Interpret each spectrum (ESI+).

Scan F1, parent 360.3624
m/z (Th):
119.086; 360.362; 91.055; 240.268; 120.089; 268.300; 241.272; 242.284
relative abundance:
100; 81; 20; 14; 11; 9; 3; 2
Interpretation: Fragment formulas: 268.300 C18H38N+, 240.268 C16H34N+, 119.086 C9H11+, 91.055 C7H7+. The ion is C25H46N+. Likely class: Benzene and substituted derivatives. Estimated probability 0.99. Observed at 7.0 min.

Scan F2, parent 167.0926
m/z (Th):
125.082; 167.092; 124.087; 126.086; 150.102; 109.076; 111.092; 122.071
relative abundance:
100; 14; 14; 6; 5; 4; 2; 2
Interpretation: The ion is C7H11N4O+. Likely class: Organonitrogen compounds. Estimated probability 0.98. Observed at 7.0 min.

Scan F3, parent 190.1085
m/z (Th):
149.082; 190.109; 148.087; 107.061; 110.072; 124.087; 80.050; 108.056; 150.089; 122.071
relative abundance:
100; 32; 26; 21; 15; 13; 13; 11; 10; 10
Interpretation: Peaks explained: 149.082 C7H9N4+, 148.087 C8H10N3+, 107.061 C6H7N2+. The ion is C9H12N5+. Estimated probability 0.97. Observed at 7.0 min.

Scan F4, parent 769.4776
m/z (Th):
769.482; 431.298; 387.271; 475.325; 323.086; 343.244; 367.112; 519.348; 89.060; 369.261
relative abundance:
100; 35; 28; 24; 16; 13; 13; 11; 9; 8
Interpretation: Unassigned. Observed at 7.0 min.

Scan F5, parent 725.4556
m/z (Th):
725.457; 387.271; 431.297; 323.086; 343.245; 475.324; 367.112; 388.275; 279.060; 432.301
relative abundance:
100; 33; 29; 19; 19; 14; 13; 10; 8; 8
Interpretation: Not annotated. Observed at 7.0 min.

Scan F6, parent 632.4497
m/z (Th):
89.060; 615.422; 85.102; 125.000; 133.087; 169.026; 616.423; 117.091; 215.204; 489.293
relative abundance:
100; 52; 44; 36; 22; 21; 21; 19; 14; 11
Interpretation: Fragment formulas: 615.422 C30H64O10P+, 125.000 C2H6O4P+, 89.060 C4H9O2+, 85.102 C6H13+. Ion C30H67NO10P+, likely [M+NH4]+ of C30H63O10P; structure open. Likely class: Organic phosphoric acids and derivatives. Estimated probability 0.92. Observed at 7.0 min.
Ranked candidates for C30H63O10P [M+NH4]+: bis[2-[2-(2-nonoxyethoxy)ethoxy]ethyl] hydrogen phosphate, CCCCCCCCCOCCOCCOCCOP(=O)(O)OCCOCCOCCOCCCCCCCCC, p=30%; CCCCCCCCCOCCOCCOCCOCCOCCOCCOP(=O)(O)OCCCCCCCCC (in silico), p=5%; none of these, p=65%

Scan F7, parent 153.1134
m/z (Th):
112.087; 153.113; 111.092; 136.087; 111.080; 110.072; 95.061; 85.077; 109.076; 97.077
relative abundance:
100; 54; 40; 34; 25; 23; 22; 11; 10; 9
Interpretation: The ion is C7H13N4+. Estimated probability 1.00. Observed at 7.0 min.

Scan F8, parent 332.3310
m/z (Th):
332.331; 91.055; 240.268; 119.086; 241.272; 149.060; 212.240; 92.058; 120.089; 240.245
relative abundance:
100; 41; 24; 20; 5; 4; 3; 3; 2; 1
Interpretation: The ion is C23H42N+. Likely class: Benzene and substituted derivatives. Estimated probability 1.00. Observed at 7.0 min.

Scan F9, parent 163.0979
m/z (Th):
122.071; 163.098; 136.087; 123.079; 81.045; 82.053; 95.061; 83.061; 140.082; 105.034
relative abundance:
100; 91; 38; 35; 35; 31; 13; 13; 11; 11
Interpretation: The ion is C8H11N4+. Estimated probability 1.00. Observed at 7.1 min.

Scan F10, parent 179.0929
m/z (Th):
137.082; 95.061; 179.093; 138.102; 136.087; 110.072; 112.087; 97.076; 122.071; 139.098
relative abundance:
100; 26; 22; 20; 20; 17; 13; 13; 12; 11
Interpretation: Assigned ions: 137.082 C6H9N4+, 136.087 C7H10N3+, 95.061 C5H7N2+. The ion is C8H11N4O+. Estimated probability 0.96. Observed at 7.1 min.

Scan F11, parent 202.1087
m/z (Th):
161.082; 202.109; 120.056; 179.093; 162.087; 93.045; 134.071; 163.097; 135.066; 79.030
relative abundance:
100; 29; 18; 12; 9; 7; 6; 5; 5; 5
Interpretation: The ion is C10H12N5+. Estimated probability 0.99. Observed at 7.1 min.

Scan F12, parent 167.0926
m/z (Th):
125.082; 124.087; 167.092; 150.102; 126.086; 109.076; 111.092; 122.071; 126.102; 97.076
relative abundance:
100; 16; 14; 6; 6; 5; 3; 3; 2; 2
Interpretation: The ion is C7H11N4O+. Likely class: Organonitrogen compounds. Estimated probability 0.98. Observed at 7.1 min.

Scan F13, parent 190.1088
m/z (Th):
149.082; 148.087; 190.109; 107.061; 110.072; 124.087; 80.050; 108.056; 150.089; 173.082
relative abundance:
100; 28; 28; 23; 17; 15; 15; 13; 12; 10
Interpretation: Fragment formulas: 149.082 C7H9N4+, 148.087 C8H10N3+. The ion is C9H12N5+. Estimated probability 0.97. Observed at 7.1 min.

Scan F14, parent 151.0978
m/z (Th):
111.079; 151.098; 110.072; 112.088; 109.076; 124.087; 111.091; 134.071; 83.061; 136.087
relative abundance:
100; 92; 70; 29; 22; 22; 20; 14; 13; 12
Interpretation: Fragment formulas: 112.088 C5H10N3+, 110.072 C5H8N3+. The ion is C7H11N4+. Estimated probability 0.99. Observed at 7.1 min.

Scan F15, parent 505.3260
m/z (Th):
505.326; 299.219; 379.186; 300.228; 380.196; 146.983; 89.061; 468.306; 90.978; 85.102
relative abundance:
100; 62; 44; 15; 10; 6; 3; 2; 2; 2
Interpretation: No annotation. Observed at 7.1 min.

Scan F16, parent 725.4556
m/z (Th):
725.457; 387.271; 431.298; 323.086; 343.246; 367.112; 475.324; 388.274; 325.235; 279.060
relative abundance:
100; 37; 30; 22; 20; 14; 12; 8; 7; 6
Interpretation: Not annotated. Observed at 7.1 min.

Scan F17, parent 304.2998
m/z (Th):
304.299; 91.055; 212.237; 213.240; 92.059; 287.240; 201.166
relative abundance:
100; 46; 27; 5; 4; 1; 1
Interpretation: [M]+ of C21H38N: Benzododecinium, CCCCCCCCCCCC[N+](C)(C)Cc1ccccc1, or an isomer much like it. Likely class: Benzene and substituted derivatives. Estimated probability 0.94. Observed at 7.1 min.
Ranked candidates for C21H38N [M]+: Benzododecinium, CCCCCCCCCCCC[N+](C)(C)Cc1ccccc1, p=94%; none of these, p=6%

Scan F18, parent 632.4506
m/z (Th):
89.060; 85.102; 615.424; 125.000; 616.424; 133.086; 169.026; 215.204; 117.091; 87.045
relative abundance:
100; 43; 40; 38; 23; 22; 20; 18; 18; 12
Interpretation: Ion C30H67NO10P+, likely [M+NH4]+ of C30H63O10P; structure open. Likely class: Organic phosphoric acids and derivatives. Estimated probability 0.92. Observed at 7.1 min.
Ranked candidates for C30H63O10P [M+NH4]+: bis[2-[2-(2-nonoxyethoxy)ethoxy]ethyl] hydrogen phosphate, CCCCCCCCCOCCOCCOCCOP(=O)(O)OCCOCCOCCOCCCCCCCCC, p=30%; CCCCCCCCCOCCOCCOCCOCCOCCOCCOP(=O)(O)OCCCCCCCCC (in silico), p=5%; none of these, p=65%

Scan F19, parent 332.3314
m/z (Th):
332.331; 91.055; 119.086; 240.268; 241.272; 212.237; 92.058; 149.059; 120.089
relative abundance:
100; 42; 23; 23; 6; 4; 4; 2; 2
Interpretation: Fragments: 240.268 C16H34N+, 212.237 C14H30N+, 119.086 C9H11+, 91.055 C7H7+. The ion is C23H42N+. Likely class: Benzene and substituted derivatives. Estimated probability 1.00. Observed at 7.1 min.

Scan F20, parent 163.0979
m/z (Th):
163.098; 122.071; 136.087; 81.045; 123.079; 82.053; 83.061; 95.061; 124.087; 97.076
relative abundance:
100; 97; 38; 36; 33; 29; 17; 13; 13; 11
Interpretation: Main product ions: 136.087 C7H10N3+, 124.087 C6H10N3+, 122.071 C6H8N3+, 95.061 C5H7N2+, 83.061 C4H7N2+, 81.045 C4H5N2+. The ion is C8H11N4+. Estimated probability 1.00. Observed at 7.1 min.

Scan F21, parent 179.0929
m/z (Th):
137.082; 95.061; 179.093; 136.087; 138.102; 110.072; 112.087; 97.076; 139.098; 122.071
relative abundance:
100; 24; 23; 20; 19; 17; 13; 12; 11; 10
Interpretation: The ion is C8H11N4O+. Estimated probability 0.96. Observed at 7.2 min.

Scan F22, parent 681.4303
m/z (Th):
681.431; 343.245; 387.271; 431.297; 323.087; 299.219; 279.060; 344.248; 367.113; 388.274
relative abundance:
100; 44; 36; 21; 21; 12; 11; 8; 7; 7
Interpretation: Unknown. Observed at 7.2 min.

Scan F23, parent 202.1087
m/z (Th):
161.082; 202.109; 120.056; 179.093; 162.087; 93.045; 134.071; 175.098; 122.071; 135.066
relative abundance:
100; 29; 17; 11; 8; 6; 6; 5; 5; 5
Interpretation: The ion is C10H12N5+. Estimated probability 0.99. Observed at 7.2 min.

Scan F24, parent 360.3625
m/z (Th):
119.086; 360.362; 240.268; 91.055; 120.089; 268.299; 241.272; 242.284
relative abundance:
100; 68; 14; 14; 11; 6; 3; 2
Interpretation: Peaks explained: 268.299 C18H38N+, 240.268 C16H34N+, 119.086 C9H11+, 91.055 C7H7+. The ion is C25H46N+. Likely class: Benzene and substituted derivatives. Estimated probability 0.99. Observed at 7.2 min.

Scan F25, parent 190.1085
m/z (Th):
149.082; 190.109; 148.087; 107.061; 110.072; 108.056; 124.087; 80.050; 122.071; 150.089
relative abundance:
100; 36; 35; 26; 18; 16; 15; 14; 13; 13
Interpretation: Main product ions: 149.082 C7H9N4+, 148.087 C8H10N3+, 107.061 C6H7N2+. The ion is C9H12N5+. Estimated probability 0.97. Observed at 7.2 min.

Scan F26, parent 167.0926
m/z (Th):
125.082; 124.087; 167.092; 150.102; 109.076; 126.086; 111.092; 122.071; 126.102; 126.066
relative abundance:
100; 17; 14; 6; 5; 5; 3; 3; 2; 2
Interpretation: Peaks explained: 125.082 C5H9N4+, 124.087 C6H10N3+, 109.076 C6H9N2+. Ion C7H11N4O+, likely [M+H]+ of C7H10N4O; structure open. Likely class: Organonitrogen compounds. Estimated probability 0.95. Observed at 7.2 min.
Ranked candidates for C7H10N4O [M+H]+: CC(=O)Nc1nc(C)nc(C)n1 (in silico), p=6%; CC(=O)Nc1nnc(C)c(C)n1 (in silico), p=5%; N-[6-(methylamino)pyrimidin-4-yl]acetamide, CNc1cc(NC(C)=O)ncn1, p=4%; none of these, p=85%

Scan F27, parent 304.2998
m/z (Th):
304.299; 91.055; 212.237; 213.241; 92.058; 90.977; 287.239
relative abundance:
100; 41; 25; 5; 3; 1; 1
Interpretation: [M]+ of C21H38N: Benzododecinium, CCCCCCCCCCCC[N+](C)(C)Cc1ccccc1, or an isomer much like it. Likely class: Benzene and substituted derivatives. Estimated probability 0.92. Observed at 7.2 min.
Ranked candidates for C21H38N [M]+: Benzododecinium, CCCCCCCCCCCC[N+](C)(C)Cc1ccccc1, p=92%; none of these, p=8%

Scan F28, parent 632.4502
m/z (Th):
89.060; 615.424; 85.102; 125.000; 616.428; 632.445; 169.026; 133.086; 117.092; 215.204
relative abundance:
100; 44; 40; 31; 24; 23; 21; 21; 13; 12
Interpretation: Peaks explained: 615.424 C30H64O10P+, 169.026 C4H10O5P+, 125.000 C2H6O4P+, 89.060 C4H9O2+, 85.102 C6H13+. Ion C30H67NO10P+, likely [M+NH4]+ of C30H63O10P; structure open. Likely class: Organic phosphoric acids and derivatives. Estimated probability 0.92. Observed at 7.2 min.
Ranked candidates for C30H63O10P [M+NH4]+: bis[2-[2-(2-nonoxyethoxy)ethoxy]ethyl] hydrogen phosphate, CCCCCCCCCOCCOCCOCCOP(=O)(O)OCCOCCOCCOCCCCCCCCC, p=30%; CCCCCCCCCOCCOCCOCCOCCOCCOCCOP(=O)(O)OCCCCCCCCC (in silico), p=5%; none of these, p=65%

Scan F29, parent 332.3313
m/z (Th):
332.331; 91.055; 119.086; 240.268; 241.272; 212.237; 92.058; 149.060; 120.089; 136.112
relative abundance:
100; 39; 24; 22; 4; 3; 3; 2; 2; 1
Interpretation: Fragments: 240.268 C16H34N+, 212.237 C14H30N+, 119.086 C9H11+, 91.055 C7H7+. The ion is C23H42N+. Likely class: Benzene and substituted derivatives. Estimated probability 1.00. Observed at 7.2 min.

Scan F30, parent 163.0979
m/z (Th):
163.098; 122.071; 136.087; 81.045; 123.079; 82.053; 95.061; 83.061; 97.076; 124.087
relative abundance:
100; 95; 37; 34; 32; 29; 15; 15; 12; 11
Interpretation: The ion is C8H11N4+. Estimated probability 1.00. Observed at 7.3 min.

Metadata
Source given for the study: environmental samples
Mass spectrometer: Q-Exactive
Preparation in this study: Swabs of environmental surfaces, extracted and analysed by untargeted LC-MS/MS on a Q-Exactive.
Material: environmental swab
Setting: human habitat
Project: MS Human Habitat Group 2
Repository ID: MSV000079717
